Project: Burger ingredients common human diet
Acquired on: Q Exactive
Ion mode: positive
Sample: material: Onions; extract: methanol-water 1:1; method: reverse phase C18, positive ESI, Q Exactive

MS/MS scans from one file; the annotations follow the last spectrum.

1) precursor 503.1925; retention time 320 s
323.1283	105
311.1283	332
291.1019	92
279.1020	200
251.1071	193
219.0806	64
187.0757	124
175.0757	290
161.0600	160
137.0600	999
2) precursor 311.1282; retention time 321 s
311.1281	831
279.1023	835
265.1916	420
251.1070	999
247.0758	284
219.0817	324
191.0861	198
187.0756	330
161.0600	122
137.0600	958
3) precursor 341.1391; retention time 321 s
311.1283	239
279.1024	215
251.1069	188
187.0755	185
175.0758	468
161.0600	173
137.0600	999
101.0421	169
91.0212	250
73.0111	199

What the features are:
1 (503.1925): Ion formula C26H31O10+; adduct and structure open. Estimated probability 1.00.
Assigned peaks: 137.0600 C8H9O2+ | 161.0600 C10H9O2+ | 175.0757 C11H11O2+ | 187.0757 C12H11O2+ | 219.0806 C16H11O+ | 251.1071 C17H15O2+ | 279.1020 C18H15O3+ | 291.1019 C19H15O3+ | 311.1283 C19H19O4+ (loss of C7H12O6) | 323.1283 C20H19O4+ (loss of C6H12O6)
2 (311.1282): Ion formula C19H19O4+; adduct and structure open. Estimated probability 0.99.
Assigned peaks: 137.0600 C8H9O2+ (loss of C11H10O2) | 161.0600 C10H9O2+ (loss of C9H10O2) | 187.0756 C12H11O2+ (loss of C7H8O2) | 191.0861 C15H11+ (loss of C4H8O4) | 219.0817 C16H11O+ (loss of C3H8O3) | 247.0758 C17H11O2+ (loss of C2H8O2) | 251.1070 C17H15O2+ (loss of C2H4O2) | 279.1023 C18H15O3+ (loss of CH4O) | 311.1281 C19H19O4+ precursor
Ranked candidates for C19H20O5 [M+H-H2O]+: COc1cc(C2COc3c(OC)cc(C=CCO)cc32)ccc1O 8% | COc1cc(C2Oc3ccc(C=CCO)cc3C2OC)ccc1O 3% | none of these 89%
3 (341.1391): Ion formula C20H21O5+; adduct and structure open. Estimated probability 0.99.
Assigned peaks: 137.0600 C8H9O2+ | 161.0600 C10H9O2+ (loss of C10H12O3) | 175.0758 C11H11O2+ (loss of C9H10O3) | 187.0755 C12H11O2+ (loss of C8H10O3) | 251.1069 C17H15O2+ (loss of C3H6O3) | 279.1024 C18H15O3+ (loss of C2H6O2) | 311.1283 C19H19O4+ (loss of CH2O)
